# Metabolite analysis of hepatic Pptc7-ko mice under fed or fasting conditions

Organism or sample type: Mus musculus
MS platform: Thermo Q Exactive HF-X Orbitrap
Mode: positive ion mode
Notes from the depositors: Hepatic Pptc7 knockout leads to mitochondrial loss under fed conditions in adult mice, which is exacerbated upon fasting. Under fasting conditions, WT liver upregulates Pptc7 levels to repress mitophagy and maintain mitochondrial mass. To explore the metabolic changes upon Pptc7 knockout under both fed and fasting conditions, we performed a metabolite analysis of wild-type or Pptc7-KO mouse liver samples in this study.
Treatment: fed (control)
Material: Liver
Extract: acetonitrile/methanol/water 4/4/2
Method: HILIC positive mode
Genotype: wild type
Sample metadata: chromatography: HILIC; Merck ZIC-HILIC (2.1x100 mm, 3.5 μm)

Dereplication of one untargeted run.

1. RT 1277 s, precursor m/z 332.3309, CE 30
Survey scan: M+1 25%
58.066 7 C3H8N+
91.055 29 C7H7+
240.269 31 C16H34N+ (loss of C7H8)
332.331 100 C23H42N+ (precursor)
Interpretation: Benzyl-dimethyl-tetradecylammonium, CCCCCCCCCCCCCC[N+](C)(C)Cc1ccccc1 or a close isomer (C23H42N, [M]+). Likely class: Benzene and substituted derivatives.
Chance of each structure for C23H42N [M]+: Benzyl-dimethyl-tetradecylammonium, CCCCCCCCCCCCCC[N+](C)(C)Cc1ccccc1, p=0.96; not listed, p=0.04

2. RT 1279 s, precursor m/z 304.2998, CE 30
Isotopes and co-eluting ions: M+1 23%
58.066 9 C3H8N+
91.055 31 C7H7+
212.237 32 C14H30N+ (loss of C7H8)
304.300 100 C21H38N+ (precursor)
Interpretation: Benzododecinium, CCCCCCCCCCCC[N+](C)(C)Cc1ccccc1 or a close isomer (C21H38N, [M]+).
Chance of each structure for C21H38N [M]+: Benzododecinium, CCCCCCCCCCCC[N+](C)(C)Cc1ccccc1, p=0.48; not listed, p=0.52

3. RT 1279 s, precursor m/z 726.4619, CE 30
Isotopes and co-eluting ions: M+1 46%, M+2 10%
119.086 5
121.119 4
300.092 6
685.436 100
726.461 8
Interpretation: Unassigned.

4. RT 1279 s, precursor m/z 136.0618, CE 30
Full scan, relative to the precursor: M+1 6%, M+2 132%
94.041 2 C4H4N3+ (loss of CH2N2)
119.036 5 C5H3N4+ (loss of NH3)
136.062 100 C5H6N5+ (precursor)
Interpretation: Composition C5H6N5+; not identified further.

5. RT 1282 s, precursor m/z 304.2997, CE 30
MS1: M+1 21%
58.066 8 C3H8N+
91.055 30 C7H7+
212.237 32 C14H30N+ (loss of C7H8)
304.300 100 C21H38N+ (precursor)
Interpretation: Benzododecinium, CCCCCCCCCCCC[N+](C)(C)Cc1ccccc1 or a close isomer (C21H38N, [M]+).
Chance of each structure for C21H38N [M]+: Benzododecinium, CCCCCCCCCCCC[N+](C)(C)Cc1ccccc1, p=0.48; not listed, p=0.52

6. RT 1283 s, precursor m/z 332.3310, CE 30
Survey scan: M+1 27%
58.066 6 C3H8N+
91.055 26 C7H7+
240.269 30 C16H34N+ (loss of C7H8)
332.331 100 C23H42N+ (precursor)
Interpretation: Benzyl-dimethyl-tetradecylammonium, CCCCCCCCCCCCCC[N+](C)(C)Cc1ccccc1 or a close isomer (C23H42N, [M]+).
Chance of each structure for C23H42N [M]+: Benzyl-dimethyl-tetradecylammonium, CCCCCCCCCCCCCC[N+](C)(C)Cc1ccccc1, p=0.96; not listed, p=0.04

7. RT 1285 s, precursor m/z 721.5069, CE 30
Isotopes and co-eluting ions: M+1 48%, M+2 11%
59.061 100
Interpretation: No annotation.

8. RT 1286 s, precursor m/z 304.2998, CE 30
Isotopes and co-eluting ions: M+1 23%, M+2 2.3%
58.066 7 C3H8N+
91.055 29 C7H7+
212.237 32 C14H30N+ (loss of C7H8)
304.300 100 C21H38N+ (precursor)
Interpretation: Benzododecinium, CCCCCCCCCCCC[N+](C)(C)Cc1ccccc1 or a close isomer (C21H38N, [M]+).
Chance of each structure for C21H38N [M]+: Benzododecinium, CCCCCCCCCCCC[N+](C)(C)Cc1ccccc1, p=0.48; not listed, p=0.52

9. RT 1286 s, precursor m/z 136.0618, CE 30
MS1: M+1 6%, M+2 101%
94.041 2 C4H4N3+ (loss of CH2N2)
119.036 4 C5H3N4+ (loss of NH3)
136.062 100 C5H6N5+ (precursor)
Interpretation: Composition C5H6N5+; not identified further.

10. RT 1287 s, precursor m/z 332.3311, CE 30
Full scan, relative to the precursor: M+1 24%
58.066 7 C3H8N+
91.055 31 C7H7+
240.269 32 C16H34N+ (loss of C7H8)
332.331 100 C23H42N+ (precursor)
Interpretation: Composition C23H42N+; not identified further.

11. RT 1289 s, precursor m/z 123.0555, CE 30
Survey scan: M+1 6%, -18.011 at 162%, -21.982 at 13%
78.034 1 C5H4N+ (loss of CH3NO)
80.050 22 C5H6N+ (loss of HNCO)
96.045 6 C5H6NO+ (loss of HCN)
106.029 2 C6H4NO+ (loss of NH3)
123.056 100 C6H7N2O+ (precursor)
Interpretation: Composition C6H7N2O+; not identified further.

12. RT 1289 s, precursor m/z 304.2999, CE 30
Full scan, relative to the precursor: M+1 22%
58.066 9 C3H8N+
91.055 35 C7H7+
212.237 33 C14H30N+ (loss of C7H8)
304.300 100 C21H38N+ (precursor)
Interpretation: Benzododecinium, CCCCCCCCCCCC[N+](C)(C)Cc1ccccc1 or a close isomer (C21H38N, [M]+).
Chance of each structure for C21H38N [M]+: Benzododecinium, CCCCCCCCCCCC[N+](C)(C)Cc1ccccc1, p=0.48; not listed, p=0.52

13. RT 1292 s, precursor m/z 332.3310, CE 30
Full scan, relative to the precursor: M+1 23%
58.066 8 C3H8N+
91.055 25 C7H7+
240.269 28 C16H34N+ (loss of C7H8)
332.331 100 C23H42N+ (precursor)
Interpretation: Composition C23H42N+; not identified further. Likely class: Benzene and substituted derivatives.

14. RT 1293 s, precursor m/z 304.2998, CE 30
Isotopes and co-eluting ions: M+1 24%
58.066 7 C3H8N+
91.055 28 C7H7+
212.237 32 C14H30N+ (loss of C7H8)
304.300 100 C21H38N+ (precursor)
Interpretation: Benzododecinium, CCCCCCCCCCCC[N+](C)(C)Cc1ccccc1 or a close isomer (C21H38N, [M]+).
Chance of each structure for C21H38N [M]+: Benzododecinium, CCCCCCCCCCCC[N+](C)(C)Cc1ccccc1, p=0.48; not listed, p=0.52

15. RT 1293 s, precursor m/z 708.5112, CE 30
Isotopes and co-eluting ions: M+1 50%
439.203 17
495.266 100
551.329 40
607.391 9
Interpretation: Unassigned.

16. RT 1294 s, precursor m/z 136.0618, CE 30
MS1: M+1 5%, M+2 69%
94.041 2 C4H4N3+ (loss of CH2N2)
109.051 1 C4H5N4+ (loss of HCN)
119.036 4 C5H3N4+ (loss of NH3)
136.062 100 C5H6N5+ (precursor)
Interpretation: Composition C5H6N5+; not identified further.

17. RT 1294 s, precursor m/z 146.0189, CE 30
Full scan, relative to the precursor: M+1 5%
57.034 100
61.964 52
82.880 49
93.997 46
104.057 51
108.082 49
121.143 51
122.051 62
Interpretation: Unassigned.

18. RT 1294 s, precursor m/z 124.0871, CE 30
80.050 1 C5H6N+ (loss of CH4N2)
81.053 3
83.061 11 C4H7N2+ (loss of C2H3N)
95.978 1
96.045 2
107.061 3 C6H7N2+ (loss of NH3)
120.123 1
121.124 1
124.087 100 C6H10N3+ (precursor)
Interpretation: Composition C6H10N3+; not identified further.

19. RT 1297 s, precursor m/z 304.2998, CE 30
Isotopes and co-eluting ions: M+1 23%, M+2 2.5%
58.066 8 C3H8N+
91.055 30 C7H7+
212.237 33 C14H30N+ (loss of C7H8)
304.300 100 C21H38N+ (precursor)
Interpretation: Benzododecinium, CCCCCCCCCCCC[N+](C)(C)Cc1ccccc1 or a close isomer (C21H38N, [M]+).
Chance of each structure for C21H38N [M]+: Benzododecinium, CCCCCCCCCCCC[N+](C)(C)Cc1ccccc1, p=0.48; not listed, p=0.52

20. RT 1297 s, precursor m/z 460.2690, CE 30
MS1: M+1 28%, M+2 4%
119.086 100 C9H11+
135.081 28 C9H11O+
Interpretation: Precursor ion composition C26H38NO6+; no structure assigned.

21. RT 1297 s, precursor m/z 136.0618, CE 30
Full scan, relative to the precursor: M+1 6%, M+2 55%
94.040 2 C4H4N3+ (loss of CH2N2)
119.036 5 C5H3N4+ (loss of NH3)
136.062 100 C5H6N5+ (precursor)
Interpretation: Composition C5H6N5+; not identified further.

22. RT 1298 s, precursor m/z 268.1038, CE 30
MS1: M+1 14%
136.062 100 C5H6N5+
Interpretation: Composition C10H14N5O4+; not identified further.
Chance of each structure for C10H13N5O4 [M+H]+: 2-(hydroxymethyl)-5-(2-imino-1H-purin-9-yl)oxolane-3,4-diol, N=c1nc2c(c[nH]1)ncn2C1OC(CO)C(O)C1O, p=0.12; Adenosine, Nc1ncnc2c1ncn2C1OC(CO)C(O)C1O, p=0.09; Nc1nncc2c1ncn2C1OC(CO)C(O)C1O, p=0.04; not listed, p=0.75
